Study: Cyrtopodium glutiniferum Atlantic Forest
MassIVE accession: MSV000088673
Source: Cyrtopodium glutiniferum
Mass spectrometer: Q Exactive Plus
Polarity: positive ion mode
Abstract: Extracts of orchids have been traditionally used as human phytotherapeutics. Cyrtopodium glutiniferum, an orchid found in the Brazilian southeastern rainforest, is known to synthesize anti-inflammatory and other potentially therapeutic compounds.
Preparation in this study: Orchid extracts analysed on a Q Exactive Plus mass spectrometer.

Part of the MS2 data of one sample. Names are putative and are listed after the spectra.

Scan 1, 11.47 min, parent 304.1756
* {60.0453, 100%} [C2H6NO+]
* {106.0505, 74%} [C3H8NO3+]
* {286.1644, 74%}
* {107.0496, 63%} [C7H7O+]
* {81.0704, 39%} [C6H9+]
* {107.0860, 37%} [C8H11+]
* {93.0704, 36%} [C7H9+]
* {240.1593, 35%}
* {222.1495, 34%} [C13H20NO2+ (loss of CH6O4)]
* {287.1676, 34%}
* {148.0478, 31%}
* {69.0706, 31%} [C5H9+]
* {143.1068, 31%} [C8H15O2+]
* {95.0860, 31%} [C7H11+]
* {147.0440, 30%} [C9H7O2+]
* {125.0963, 30%} [C8H13O+]
* {91.0548, 26%} [C7H7+]
* {105.0704, 25%} [C8H9+]
* {121.1016, 25%} [C9H13+]
* {135.1171, 25%} [C10H15+]
* {79.0549, 24%} [C6H7+]
* {71.0497, 24%} [C4H7O+]
Scan 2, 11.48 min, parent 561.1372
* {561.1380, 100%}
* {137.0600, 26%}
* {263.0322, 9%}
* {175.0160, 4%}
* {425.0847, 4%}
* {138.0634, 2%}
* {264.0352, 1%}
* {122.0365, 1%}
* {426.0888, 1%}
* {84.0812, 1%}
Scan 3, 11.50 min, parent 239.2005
* {135.1171, 100%} [C10H15+]
* {95.0861, 60%} [C7H11+]
* {81.0706, 50%} [C6H9+]
* {107.0860, 48%} [C8H11+]
* {119.0859, 38%} [C9H11+]
* {203.1797, 33%} [C15H23+ (loss of 2 H2O)]
* {137.1328, 33%} [C10H17+]
* {123.1173, 32%} [C9H15+]
* {93.0705, 31%} [C7H9+]
* {109.1017, 31%} [C8H13+]
* {133.1015, 29%}
* {221.1903, 25%} [C15H25O+ (loss of H2O)]
* {69.0706, 23%} [C5H9+]
* {83.0862, 18%} [C6H11+]
* {147.1172, 18%}
* {121.1016, 17%} [C9H13+]
* {105.0705, 16%} [C8H9+]
* {161.1329, 14%} [C12H17+ (loss of C3H10O2)]
* {67.0551, 14%} [C5H7+]
* {71.0498, 13%} [C4H7O+]
* {239.2010, 13%} [precursor]
* {55.0551, 13%} [C4H7+]
Scan 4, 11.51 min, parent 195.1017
* {154.0627, 100%} [C8H10O3+•]
* {163.0756, 36%} [C10H11O2+ (loss of CH4O)]
* {107.0496, 26%} [C7H7O+ hydroxybenzyl]
* {103.0547, 20%} [C8H7+ (loss of C3H8O3)]
* {135.0807, 20%} [C9H11O+ (loss of C2H4O2)]
* {139.0392, 15%} [C7H7O3+ (loss of C4H8)]
* {155.0660, 12%}
* {195.1017, 11%} [precursor]
* {105.0704, 8%} [C8H9+ (loss of C3H6O3)]
* {164.0791, 7%}
* {131.0496, 5%} [C9H7O+ (loss of C2H8O2)]
* {167.0705, 4%} [C9H11O3+ (loss of C2H4)]
* {79.0549, 4%} [C6H7+]
* {91.0548, 3%} [C7H7+ benzyl/tropylium]
* {108.0529, 3%}
* {111.0443, 3%} [C6H7O2+ (loss of C5H8O)]
* {136.0845, 3%}
* {104.0579, 2%}
* {120.0575, 2%}
Scan 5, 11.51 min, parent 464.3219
* {221.1904, 100%} [C15H25O+]
* {203.1801, 51%} [C15H23+]
* {464.3249, 45%} [precursor]
* {119.0858, 41%} [C9H11+]
* {135.1173, 40%} [C10H15+]
* {81.0706, 29%} [C6H9+]
* {143.1067, 16%} [C8H15O2+]
* {95.0860, 16%} [C7H11+]
* {222.1938, 15%}
* {109.1016, 14%} [C8H13+]
* {239.2014, 13%} [C15H27O2+]
* {285.2061, 13%}
* {127.1121, 13%} [C8H15O+]
* {133.1017, 13%} [C10H13+]
* {107.0860, 12%} [C8H11+]
* {105.0703, 12%} [C8H9+]
* {93.0704, 12%} [C7H9+]
* {123.1171, 12%} [C9H15+]
* {219.1016, 7%} [C13H15O3+]
* {147.1170, 7%} [C11H15+]
* {161.1330, 7%} [C12H17+]
* {267.1964, 7%}
Scan 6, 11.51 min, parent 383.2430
* {383.2454, 100%} [precursor]
* {109.1018, 97%} [C8H13+]
* {81.0705, 94%} [C6H9+]
* {107.0861, 86%} [C8H11+]
* {93.0705, 80%} [C7H9+]
* {105.0704, 70%} [C8H9+]
* {95.0862, 70%} [C7H11+]
* {121.1016, 67%} [C9H13+]
* {119.0857, 66%} [C9H11+]
* {147.1170, 57%} [C11H15+]
* {133.1016, 57%} [C10H13+]
* {159.1172, 56%} [C12H15+]
* {127.1123, 55%}
* {85.0291, 53%}
* {135.1170, 50%} [C10H15+]
* {123.1173, 41%} [C9H15+]
* {145.1013, 40%} [C11H13+]
* {71.0499, 38%}
* {131.0863, 36%} [C10H11+]
* {365.2338, 35%}
* {69.0705, 31%} [C5H9+]
* {221.1898, 31%}
Scan 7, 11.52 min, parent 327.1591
* {137.0600, 100%} [C8H9O2+]
* {163.0756, 51%} [C10H11O2+]
* {133.0652, 35%} [C9H9O+]
* {327.1595, 31%} [precursor]
* {131.0495, 20%} [C9H7O+]
* {295.1332, 18%} [C19H19O3+ (loss of CH4O)]
* {135.0807, 11%} [C9H11O+]
* {103.0548, 11%} [C8H7+]
* {151.0755, 10%} [C9H11O2+]
* {138.0633, 10%}
* {145.0651, 8%} [C10H9O+]
* {291.1957, 8%}
* {164.0790, 8%}
* {121.0652, 7%} [C8H9O+]
* {105.0704, 7%} [C8H9+]
* {98.9847, 6%}
* {296.1368, 6%}
* {134.0684, 4%}
* {263.1074, 4%}
* {107.0496, 4%}
* {123.0809, 3%}
* {91.0549, 3%}
Scan 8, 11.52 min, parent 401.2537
* {135.1173, 100%} [C10H15+]
* {119.0859, 83%} [C9H11+]
* {81.0706, 83%} [C6H9+]
* {203.1798, 56%} [C15H23+]
* {107.0861, 53%} [C8H11+]
* {221.1900, 50%} [C15H25O+]
* {109.1016, 47%} [C8H13+]
* {95.0862, 47%} [C7H11+]
* {133.1015, 44%} [C10H13+]
* {93.0705, 42%} [C7H9+]
* {85.0290, 40%} [C4H5O2+]
* {127.1121, 38%} [C8H15O+]
* {123.1172, 36%} [C9H15+]
* {71.0500, 30%} [C4H7O+]
* {105.0702, 30%} [C8H9+]
* {195.1015, 26%} [C11H15O3+]
* {147.1169, 26%} [C11H15+]
* {69.0706, 26%} [C5H9+]
* {167.0705, 25%} [C9H11O3+]
* {205.1951, 22%} [C15H25+]
* {83.0860, 20%} [C6H11+]
* {149.1320, 20%}
Scan 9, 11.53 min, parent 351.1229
* {351.1233, 100%} [precursor]
* {319.0970, 89%} [C20H15O4+ (loss of CH4O)]
* {320.1023, 36%}
* {276.0785, 24%} [C18H12O3+•]
* {291.1015, 21%}
* {273.0915, 21%} [C19H13O2+ (loss of C2H6O3)]
* {290.0934, 20%}
* {304.0732, 20%}
* {305.0802, 15%}
* {301.0862, 14%} [C20H13O3+ (loss of CH6O2)]
* {289.0863, 12%} [C19H13O3+ (loss of C2H6O2)]
* {231.0807, 11%} [C17H11O+]
* {259.0753, 11%}
* {248.0831, 11%}
* {277.0842, 11%}
* {247.0757, 8%} [C17H11O2+]
* {260.0837, 7%}
* {275.0701, 5%}
* {274.0958, 5%}
* {232.0861, 5%}
* {258.0687, 5%}
* {263.1076, 4%} [C18H15O2+ (loss of C3H4O3)]
Scan 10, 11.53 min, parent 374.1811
* {195.1019, 100%} [C11H15O3+]
* {154.0626, 37%} [C8H10O3+•]
* {163.0755, 33%} [C10H11O2+]
* {151.0393, 17%} [C8H7O3+]
* {196.1054, 15%}
* {107.0497, 13%} [C7H7O+]
* {85.0290, 13%} [C4H5O2+]
* {137.0600, 10%} [C8H9O2+]
* {180.0767, 9%}
* {135.0807, 9%} [C9H11O+]
* {167.0706, 7%} [C9H11O3+]
* {103.0548, 6%} [C8H7+]
* {177.0915, 5%} [C11H13O2+]
* {357.1335, 5%}
* {105.0705, 4%} [C8H9+]
* {203.0698, 4%}
* {97.0291, 4%}
* {91.0547, 3%}
* {164.0790, 3%}
* {127.0394, 3%}
* {179.0706, 3%}
* {145.0497, 3%}
Scan 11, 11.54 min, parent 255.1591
* {69.0706, 100%} [C5H9+]
* {195.1383, 93%} [C12H19O2+ (loss of C2H4O2)]
* {237.1487, 80%} [C14H21O3+ (loss of H2O)]
* {255.1593, 67%} [precursor]
* {95.0862, 50%} [C7H11+]
* {219.1382, 45%} [C14H19O2+ (loss of 2 H2O)]
* {79.0549, 39%} [C6H7+]
* {93.0704, 37%} [C7H9+]
* {97.0654, 36%} [C6H9O+]
* {121.0653, 31%} [C8H9O+]
* {67.0550, 30%} [C5H7+]
* {81.0706, 26%} [C6H9+]
* {107.0497, 23%} [C7H7O+]
* {109.1016, 23%} [C8H13+]
* {123.0806, 20%} [C8H11O+]
* {81.0340, 18%} [C5H5O+]
* {121.1015, 18%} [C9H13+]
* {119.0858, 18%} [C9H11+]
* {149.1326, 17%} [C11H17+]
* {125.0966, 16%} [C8H13O+]
* {177.1273, 16%} [C12H17O+ (loss of C2H6O3)]
* {83.0498, 16%} [C5H7O+]
Scan 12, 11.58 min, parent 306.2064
* {219.1746, 100%} [C15H23O+ (loss of C3H5NO2)]
* {289.1787, 84%}
* {306.2063, 61%} [precursor]
* {107.0495, 56%} [C7H7O+]
* {271.1707, 48%} [C18H23O2+ (loss of H2O + NH3)]
* {81.0706, 31%} [C6H9+]
* {288.1965, 31%} [C18H26NO2+ (loss of H2O)]
* {109.0652, 29%} [C7H9O+]
* {79.0547, 29%} [C6H7+]
* {67.0549, 28%} [C5H7+]
* {119.0856, 28%} [C9H11+]
* {105.0703, 27%} [C8H9+]
* {135.0807, 27%} [C9H11O+]
* {71.0861, 26%} [C5H11+]
* {95.0859, 26%} [C7H11+]
* {149.0234, 26%} [C8H5O3+]
* {91.0545, 24%} [C7H7+]
* {93.0703, 24%} [C7H9+]
* {107.0859, 24%} [C8H11+]
* {166.0864, 24%} [C9H12NO2+]
* {123.0805, 22%} [C8H11O+]
* {97.1017, 22%} [C7H13+]

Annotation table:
1 (304.1756): Ion C14H26NO6+, likely [M+H]+ of C14H25NO6; structure open. Estimated probability 0.95.
Possible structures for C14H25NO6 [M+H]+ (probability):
- O=C(O)CCCCCCCCCC(=O)NC(CO)C(=O)O (in silico), p=21%
- none of these, p=79%
2 (561.1372): Not annotated.
3 (239.2005): The ion is C15H27O2+. Estimated probability 1.00.
4 (195.1017): 4-Allyl-2,6-dimethoxyphenol, C11H14O3, [M+H]+, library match (level 2). SMILES C=CCc1cc(OC)c(O)c(OC)c1. Belongs to Benzenoids / Phenols. May be an in-source fragment of 8.
5 (464.3219): Ion C23H46NO8+, likely [M+NH4]+ of C23H42O8; structure open.
6 (383.2430): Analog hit: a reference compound | COC1OC(O)C2(CCC3(O2)C(C)CC2OC(=O)C4(C)CCCC3(C)C24)C1O | [M+H]+ | delta -13.9793 | +H2 -O. That gives C21H34O6 ([M+H]+). The link is tentative.
7 (327.1591): The ion is C20H23O4+. Estimated probability 1.00.
Possible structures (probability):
- Secoisolariciresinol, COc1cc(CC(CO)C(CO)Cc2ccc(O)c(OC)c2)ccc1O as [M+H-2H2O]+, p=30%
- COc1ccc2c(c1)CC(C1COc3ccc(OC)cc3C1)CO2 as [M+H]+, p=3%
- none of these, p=67%
8 (401.2537): Ion C21H37O7+, likely [M+H]+ of C21H36O7; structure open. Estimated probability 0.75.
9 (351.1229): The ion is C21H19O5+.
10 (374.1811): Ion C17H28NO8+, likely [M+NH4]+ of C17H24O8; structure open. Likely class: Organooxygen compounds. Estimated probability 0.99.
11 (255.1591): The ion is C14H23O4+. Estimated probability 0.99.
12 (306.2064): The ion is C18H28NO3+. Estimated probability 1.00.
